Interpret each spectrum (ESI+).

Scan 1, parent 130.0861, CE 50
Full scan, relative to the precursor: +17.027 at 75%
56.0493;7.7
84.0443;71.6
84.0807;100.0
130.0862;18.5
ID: Main product ions: 84.0807 C5H10N+, 84.0443 C4H6NO+, 56.0493 C3H6N+. Ion formula C6H12NO2+; adduct and structure open. Likely class: Carboxylic acids and derivatives. Possibly formed in the source. Confidence 1.00. Eluted at 11.7 min.

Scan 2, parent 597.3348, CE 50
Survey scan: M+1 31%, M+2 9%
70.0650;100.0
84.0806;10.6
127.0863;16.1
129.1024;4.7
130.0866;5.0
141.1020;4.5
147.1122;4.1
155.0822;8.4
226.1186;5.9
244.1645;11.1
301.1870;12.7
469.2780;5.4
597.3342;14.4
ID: Assigned ions: 301.1870 C13H25N4O4+, 244.1645 C11H22N3O3+, 155.0822 C7H11N2O2+, 127.0863 C6H11N2O+, 84.0806 C5H10N+, 70.0650 C4H8N+. Ion C26H45N8O8+, likely [M+H]+ of C26H44N8O8; structure open. Likely class: Polypeptides. Confidence 0.99. Eluted at 11.7 min.
Possible structures for C26H44N8O8 [M+H]+ (probability): CC(N)C(=O)NCC(=O)N1CCCC1C(=O)NC(C)C(=O)NCC(=O)N1CCCC1C(=O)NC(CCCCN)C(=O)O (in silico) 19%; not listed 81%

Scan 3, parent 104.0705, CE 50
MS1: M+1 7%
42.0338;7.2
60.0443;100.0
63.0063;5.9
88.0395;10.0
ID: Main product ions: 88.0395 C3H6NO2+, 60.0443 C2H6NO+. Ion formula C4H10NO2+; adduct and structure open. Confidence 0.99. Eluted at 11.6 min.

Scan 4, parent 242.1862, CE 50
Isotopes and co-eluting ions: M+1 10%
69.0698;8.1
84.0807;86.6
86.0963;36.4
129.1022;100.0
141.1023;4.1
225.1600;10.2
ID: Fragment formulas: 129.1022 C6H13N2O+, 86.0963 C5H12N+, 84.0807 C5H10N+. Level 3: related to the [M+H]+ ion of H-Lys-Leu-OH, CC(C)CC(NC(=O)C(N)CCCCN)C(=O)O, with -H2O (-18.0106 Da). Ion formula C12H24N3O2+. Suggests water lost: an anhydro form, or an in-source dehydration ion of the same compound. The link is tentative. Eluted at 11.7 min.

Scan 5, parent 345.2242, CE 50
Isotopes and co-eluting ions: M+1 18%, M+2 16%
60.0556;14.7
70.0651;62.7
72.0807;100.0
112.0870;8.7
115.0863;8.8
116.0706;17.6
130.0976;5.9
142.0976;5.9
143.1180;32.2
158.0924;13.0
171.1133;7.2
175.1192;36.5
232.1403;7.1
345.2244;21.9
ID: Assigned ions: 175.1192 C6H15N4O2+, 72.0807 C4H10N+, 70.0651 C4H8N+. Ion C14H29N6O4+, likely [M+H]+ of C14H28N6O4; structure open. Likely class: Polypeptides. Confidence 1.00. Eluted at 11.7 min.
Possible structures for C14H28N6O4 [M+H]+ (probability): alanylvalylarginine, CC(N)C(=O)NC(C(=O)NC(CCCN=C(N)N)C(=O)O)C(C)C 38%; not listed 62%

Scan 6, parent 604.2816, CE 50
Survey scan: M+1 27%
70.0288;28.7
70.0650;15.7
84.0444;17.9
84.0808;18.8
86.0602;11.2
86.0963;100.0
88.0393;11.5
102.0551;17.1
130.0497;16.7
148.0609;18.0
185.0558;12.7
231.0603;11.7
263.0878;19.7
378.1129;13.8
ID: Main product ions: 263.0878 C9H15N2O7+, 86.0963 C5H12N+, 84.0808 C5H10N+, 70.0288 C3H4NO+. Ion C25H42N5O12+, likely [M+H]+ of C25H41N5O12; structure open. Likely class: Polypeptides. Confidence 0.99. Eluted at 11.6 min.

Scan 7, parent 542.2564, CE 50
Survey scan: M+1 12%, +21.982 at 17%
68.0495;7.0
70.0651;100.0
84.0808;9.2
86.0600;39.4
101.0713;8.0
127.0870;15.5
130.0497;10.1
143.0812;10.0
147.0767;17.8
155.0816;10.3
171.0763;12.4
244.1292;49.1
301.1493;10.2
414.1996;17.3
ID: Fragment formulas: 244.1292 C10H18N3O4+, 147.0767 C5H11N2O3+, 86.0600 C4H8NO+, 70.0651 C4H8N+. Ion C22H36N7O9+, likely [M+H]+ of C22H35N7O9; structure open. Likely class: Polypeptides. Confidence 0.99. Eluted at 11.6 min.

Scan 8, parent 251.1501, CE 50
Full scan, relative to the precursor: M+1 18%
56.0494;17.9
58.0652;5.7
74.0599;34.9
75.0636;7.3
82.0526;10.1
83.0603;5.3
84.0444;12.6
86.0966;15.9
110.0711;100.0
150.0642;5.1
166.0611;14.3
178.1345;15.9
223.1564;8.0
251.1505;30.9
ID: Assigned ions: 178.1345 C10H16N3+, 166.0611 C7H8N3O2+, 110.0711 C5H8N3+, 86.0966 C5H12N+, 74.0599 C3H8NO+, 56.0494 C3H6N+. Ion formula C12H19N4O2+; adduct and structure open. Likely class: Carboxylic acids and derivatives. Confidence 1.00. Eluted at 11.6 min.

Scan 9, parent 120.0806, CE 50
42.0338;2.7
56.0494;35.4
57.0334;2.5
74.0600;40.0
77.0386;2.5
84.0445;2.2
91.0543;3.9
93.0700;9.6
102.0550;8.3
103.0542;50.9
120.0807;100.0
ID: Ion formula C8H10N+; adduct and structure open. Possibly formed in the source. Confidence 1.00. Eluted at 11.6 min.

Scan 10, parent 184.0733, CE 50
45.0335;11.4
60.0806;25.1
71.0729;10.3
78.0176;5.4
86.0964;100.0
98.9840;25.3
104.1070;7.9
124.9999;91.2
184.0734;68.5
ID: Assigned ions: 124.9999 C2H6O4P+, 98.9840 H4O4P+, 86.0964 C5H12N+. Ion formula C5H15NO4P+; adduct and structure open. Confidence 1.00. Eluted at 11.6 min.

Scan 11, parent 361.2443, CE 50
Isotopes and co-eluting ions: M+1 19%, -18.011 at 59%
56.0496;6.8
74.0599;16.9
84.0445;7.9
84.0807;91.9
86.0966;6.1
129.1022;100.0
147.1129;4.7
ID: Peaks explained: 129.1022 C6H13N2O+, 84.0807 C5H10N+. Ion C16H33N4O5+, likely [M+H]+ of C16H32N4O5; structure open. Likely class: Polypeptides. Confidence 1.00. Eluted at 11.6 min.
Possible structures for C16H32N4O5 [M+H]+ (probability): Thr-Lys-Leu, CC(C)CC(NC(=O)C(CCCCN)NC(=O)C(N)C(C)O)C(=O)O 27%; Thr-Lys-Ile, CCC(C)C(NC(=O)C(CCCCN)NC(=O)C(N)C(C)O)C(=O)O 5%; not listed 68%

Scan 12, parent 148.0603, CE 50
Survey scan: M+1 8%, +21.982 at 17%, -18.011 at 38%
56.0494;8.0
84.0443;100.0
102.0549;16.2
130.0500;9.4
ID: Losses: H2O (water) to 130.0500, CH2O2 (formic acid (or H2O + CO)) to 102.0549. [M+H]+, C5H9NO4, NC(CCC(=O)O)C(=O)O, glutamic acid [level 2] Stereochemistry is not determined. Belongs to Carboxylic acids and derivatives. May be an in-source fragment of scan 6. Eluted at 11.6 min.

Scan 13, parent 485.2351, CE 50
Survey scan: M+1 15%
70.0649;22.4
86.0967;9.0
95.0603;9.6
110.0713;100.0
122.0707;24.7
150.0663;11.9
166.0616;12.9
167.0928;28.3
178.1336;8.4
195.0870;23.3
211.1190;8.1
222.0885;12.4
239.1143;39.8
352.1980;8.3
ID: Ion C20H33N6O8+, likely [M+H]+ of C20H32N6O8; structure open. Likely class: Polypeptides. Confidence 0.99. Eluted at 11.6 min.

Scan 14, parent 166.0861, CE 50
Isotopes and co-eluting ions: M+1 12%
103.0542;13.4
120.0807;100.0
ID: Losses: CH2O2 (formic acid (or H2O + CO)) to 120.0807. Marker ions: 120.0807 phenylalanine immonium. C9H11NO2, seen as [M+H]+. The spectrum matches Phenylalanine, NC(Cc1ccccc1)C(=O)O (MSI level 2). (Organic acids and derivatives / Carboxylic acids and derivatives). Eluted at 11.7 min.

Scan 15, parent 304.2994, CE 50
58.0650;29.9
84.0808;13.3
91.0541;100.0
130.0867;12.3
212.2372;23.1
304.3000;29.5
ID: Main product ions: 212.2372 C14H30N+, 91.0541 C7H7+, 84.0808 C5H10N+, 58.0650 C3H8N+. [M]+ of C21H38N: Benzododecinium, CCCCCCCCCCCC[N+](C)(C)Cc1ccccc1, or an isomer much like it. Likely class: Benzene and substituted derivatives. Confidence 0.96. Eluted at 11.6 min.
Possible structures for C21H38N [M]+ (probability): Benzododecinium, CCCCCCCCCCCC[N+](C)(C)Cc1ccccc1 96%; not listed 4%

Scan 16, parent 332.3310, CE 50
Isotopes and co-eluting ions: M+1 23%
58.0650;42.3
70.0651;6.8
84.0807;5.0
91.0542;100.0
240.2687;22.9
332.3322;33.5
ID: Fragment formulas: 240.2687 C16H34N+, 91.0542 C7H7+, 70.0651 C4H8N+, 58.0650 C3H8N+. Ion formula C23H42N+; adduct and structure open. Likely class: Benzene and substituted derivatives. Confidence 1.00. Eluted at 11.6 min.

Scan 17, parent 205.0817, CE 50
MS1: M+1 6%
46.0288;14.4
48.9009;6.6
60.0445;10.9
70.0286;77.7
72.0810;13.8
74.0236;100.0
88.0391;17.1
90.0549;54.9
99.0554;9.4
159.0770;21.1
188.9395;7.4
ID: Ion C7H13N2O5+, likely [M+H]+ of C7H12N2O5; structure open. Confidence 1.00. Eluted at 11.6 min.
Possible structures for C7H12N2O5 [M+H]+ (probability): beta-aspartyl-alanine, CC(NC(=O)CC(N)C(=O)O)C(=O)O 38%; aspartylalanine, CC(NC(=O)C(N)CC(=O)O)C(=O)O 14%; Ala-asp, CC(N)C(=O)NC(CC(=O)O)C(=O)O 3%; not listed 45%

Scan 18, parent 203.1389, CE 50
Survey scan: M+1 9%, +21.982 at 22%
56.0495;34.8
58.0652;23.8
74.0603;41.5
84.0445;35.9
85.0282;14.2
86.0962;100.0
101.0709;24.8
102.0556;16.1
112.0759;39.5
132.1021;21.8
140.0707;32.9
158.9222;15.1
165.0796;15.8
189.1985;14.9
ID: Assigned ions: 112.0759 C6H10NO+, 86.0962 C5H12N+, 84.0445 C4H6NO+, 74.0603 C3H8NO+. Ion formula C9H19N2O3+; adduct and structure open. Likely class: Carboxylic acids and derivatives. Confidence 1.00. Eluted at 11.6 min.

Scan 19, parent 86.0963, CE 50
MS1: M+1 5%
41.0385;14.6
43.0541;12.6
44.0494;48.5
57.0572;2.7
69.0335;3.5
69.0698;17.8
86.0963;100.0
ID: Peaks explained: 69.0698 C5H9+, 44.0494 C2H6N+, 41.0385 C3H5+. Ion formula C5H12N+; adduct and structure open. Confidence 1.00. Eluted at 11.6 min.

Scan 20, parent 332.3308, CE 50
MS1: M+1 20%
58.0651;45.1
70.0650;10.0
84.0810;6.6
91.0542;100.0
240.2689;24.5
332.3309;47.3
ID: Assigned ions: 240.2689 C16H34N+, 91.0542 C7H7+, 58.0651 C3H8N+. Ion formula C23H42N+; adduct and structure open. Likely class: Benzene and substituted derivatives. Confidence 1.00. Eluted at 11.7 min.

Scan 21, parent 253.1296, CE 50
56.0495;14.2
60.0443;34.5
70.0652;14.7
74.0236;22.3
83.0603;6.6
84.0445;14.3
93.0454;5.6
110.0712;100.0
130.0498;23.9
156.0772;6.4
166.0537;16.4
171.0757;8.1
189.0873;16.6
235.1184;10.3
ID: Fragment formulas: 130.0498 C5H8NO3+, 110.0712 C5H8N3+, 74.0236 C2H4NO2+, 60.0443 C2H6NO+. Ion C11H17N4O3+, likely [M+H]+ of C11H16N4O3; structure open. Likely class: Carboxylic acids and derivatives. Confidence 0.99. Eluted at 11.6 min.
Possible structures for C11H16N4O3 [M+H]+ (probability): Histidylproline, NC(Cc1c[nH]cn1)C(=O)N1CCCC1C(=O)O 21%; not listed 79%

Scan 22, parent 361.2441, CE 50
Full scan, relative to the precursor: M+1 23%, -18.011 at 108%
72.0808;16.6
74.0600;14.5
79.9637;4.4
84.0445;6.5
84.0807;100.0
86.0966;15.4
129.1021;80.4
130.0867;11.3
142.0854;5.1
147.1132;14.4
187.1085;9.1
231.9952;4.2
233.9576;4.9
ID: Fragment formulas: 129.1021 C6H13N2O+, 84.0807 C5H10N+, 72.0808 C4H10N+. Ion C16H33N4O5+, likely [M+H]+ of C16H32N4O5; structure open. Likely class: Polypeptides. Confidence 0.97. Eluted at 11.7 min.
Possible structures for C16H32N4O5 [M+H]+ (probability): Thr-Lys-Leu, CC(C)CC(NC(=O)C(CCCCN)NC(=O)C(N)C(C)O)C(=O)O 27%; Thr-Lys-Ile, CCC(C)C(NC(=O)C(CCCCN)NC(=O)C(N)C(C)O)C(=O)O 5%; not listed 68%

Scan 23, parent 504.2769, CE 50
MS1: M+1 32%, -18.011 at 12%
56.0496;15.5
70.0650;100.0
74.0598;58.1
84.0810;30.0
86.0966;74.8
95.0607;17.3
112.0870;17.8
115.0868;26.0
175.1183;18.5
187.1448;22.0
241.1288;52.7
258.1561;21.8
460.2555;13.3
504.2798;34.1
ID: Assigned ions: 86.0966 C5H12N+, 74.0598 C3H8NO+, 70.0650 C4H8N+. Ion C20H38N7O8+, likely [M+H]+ of C20H37N7O8; structure open. Likely class: Carboxylic acids and derivatives. Confidence 0.96. Eluted at 11.6 min.

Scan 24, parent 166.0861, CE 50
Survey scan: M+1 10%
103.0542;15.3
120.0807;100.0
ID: Losses: CH2O2 (formic acid (or H2O + CO)) to 120.0807. Marker ions: 120.0807 phenylalanine immonium. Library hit: Phenylalanine; C9H11NO2; [M+H]+; NC(Cc1ccccc1)C(=O)O. Regioisomers cannot be ruled out by MS2. (Organic acids and derivatives / Carboxylic acids and derivatives). Eluted at 11.6 min.

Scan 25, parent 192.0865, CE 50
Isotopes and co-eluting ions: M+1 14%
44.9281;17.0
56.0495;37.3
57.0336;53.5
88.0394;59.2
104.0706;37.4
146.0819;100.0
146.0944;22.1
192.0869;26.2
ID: Fragments: 146.0819 C6H12NO3+, 88.0394 C3H6NO2+. Ion C7H14NO5+, likely [M+H]+ of C7H13NO5; structure open. Likely class: Carboxylic acids and derivatives. Confidence 0.97. Eluted at 11.6 min.
Possible structures for C7H13NO5 [M+H]+ (probability): CC1(C(=O)O)NC(CO)(CO)CO1 34%; not listed 66%

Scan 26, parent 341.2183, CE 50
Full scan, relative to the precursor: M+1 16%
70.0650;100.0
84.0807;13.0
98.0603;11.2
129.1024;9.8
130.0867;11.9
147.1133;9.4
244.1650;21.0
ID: Peaks explained: 244.1650 C11H22N3O3+, 70.0650 C4H8N+. C16H28N4O4, seen as [M+H]+. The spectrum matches prolylprolyllysine, NCCCCC(NC(=O)C1CCCN1C(=O)C1CCCN1)C(=O)O (MSI level 2). Isomers are not excluded. (Organic Polymers > Polypeptides). Eluted at 11.7 min.

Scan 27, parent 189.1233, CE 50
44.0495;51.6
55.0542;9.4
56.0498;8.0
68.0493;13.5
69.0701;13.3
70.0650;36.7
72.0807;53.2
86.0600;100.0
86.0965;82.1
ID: Fragments: 86.0965 C5H12N+, 86.0600 C4H8NO+, 72.0807 C4H10N+. Ion C8H17N2O3+, likely [M+H]+ of C8H16N2O3; structure open. Likely class: Carboxylic acids and derivatives. Confidence 0.94. Eluted at 11.7 min.

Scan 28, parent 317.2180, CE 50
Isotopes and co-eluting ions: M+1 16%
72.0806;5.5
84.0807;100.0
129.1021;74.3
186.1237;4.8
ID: Fragments: 186.1237 C8H16N3O2+, 129.1021 C6H13N2O+, 84.0807 C5H10N+, 72.0806 C4H10N+. Ion C14H29N4O4+, likely [M+H]+ of C14H28N4O4; structure open. Likely class: Polypeptides. Confidence 0.99. Eluted at 11.6 min.

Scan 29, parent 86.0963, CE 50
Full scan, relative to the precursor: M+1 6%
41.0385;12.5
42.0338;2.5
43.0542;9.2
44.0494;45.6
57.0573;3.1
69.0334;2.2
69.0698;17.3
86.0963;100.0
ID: Fragment formulas: 69.0698 C5H9+, 44.0494 C2H6N+, 41.0385 C3H5+. Ion formula C5H12N+; adduct and structure open. Possibly formed in the source. Confidence 1.00. Eluted at 11.7 min.

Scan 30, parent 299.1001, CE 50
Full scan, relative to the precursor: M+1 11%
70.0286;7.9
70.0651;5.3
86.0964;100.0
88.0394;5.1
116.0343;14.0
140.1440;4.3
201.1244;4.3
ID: Peaks explained: 116.0343 C4H6NO3+, 86.0964 C5H12N+. Ion C9H20N2O7P+, likely [M+H]+ of C9H19N2O7P; structure open. Likely class: Carboxylic acids and derivatives. Confidence 0.98. Eluted at 11.7 min.
Possible structures for C9H19N2O7P [M+H]+ (probability): CCC(C)C(N)C(=O)NC(COP(=O)(O)O)C(=O)O (in silico) 19%; CC(C)CC(N)C(=O)NC(COP(=O)(O)O)C(=O)O (in silico) 4%; not listed 77%

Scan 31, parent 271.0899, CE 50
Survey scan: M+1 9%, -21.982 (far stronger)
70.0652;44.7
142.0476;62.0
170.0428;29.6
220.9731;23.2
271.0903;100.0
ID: Fragments: 170.0428 C5H9NNaO4+, 142.0476 C4H9NNaO3+, 70.0652 C4H8N+. Ion C9H16N2NaO6+, likely [M+Na]+ of C9H16N2O6; structure open. Likely class: Carboxylic acids and derivatives. Confidence 0.99. Eluted at 11.6 min.
Possible structures for C9H16N2O6 [M+Na]+ (probability): Glu-Thr, CC(O)C(NC(=O)C(N)CCC(=O)O)C(=O)O 13%; not listed 87%

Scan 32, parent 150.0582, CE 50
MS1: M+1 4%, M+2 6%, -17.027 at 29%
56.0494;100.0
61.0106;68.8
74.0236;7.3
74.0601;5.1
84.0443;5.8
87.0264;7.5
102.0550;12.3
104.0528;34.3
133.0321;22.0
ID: Fragment formulas: 61.0106 C2H5S+, 56.0494 C3H6N+. Level 2: Methionine | C5H11NO2S | [M+H]+ | CSCCC(N)C(=O)O Isomers are not excluded. Compound class: Organic acids and derivatives / Carboxylic acids and derivatives. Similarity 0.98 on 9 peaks. Eluted at 11.6 min.

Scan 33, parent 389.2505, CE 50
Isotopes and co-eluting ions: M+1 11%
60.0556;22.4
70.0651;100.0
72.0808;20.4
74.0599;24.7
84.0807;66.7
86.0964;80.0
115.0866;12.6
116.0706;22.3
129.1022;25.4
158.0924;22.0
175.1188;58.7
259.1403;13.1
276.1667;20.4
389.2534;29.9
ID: Assigned ions: 86.0964 C5H12N+, 84.0807 C5H10N+, 70.0651 C4H8N+. Ion formula C16H33N6O5+; adduct and structure open. Likely class: Polypeptides. Confidence 0.99. Eluted at 11.6 min.

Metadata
Organism: Escherichia coli
Mass spectrometer: Thermo Orbitrap Exploris 240
Time: 2 h
Material: culture supernatant
Strain: clinical isolate
Dose: 4x MIC
Title: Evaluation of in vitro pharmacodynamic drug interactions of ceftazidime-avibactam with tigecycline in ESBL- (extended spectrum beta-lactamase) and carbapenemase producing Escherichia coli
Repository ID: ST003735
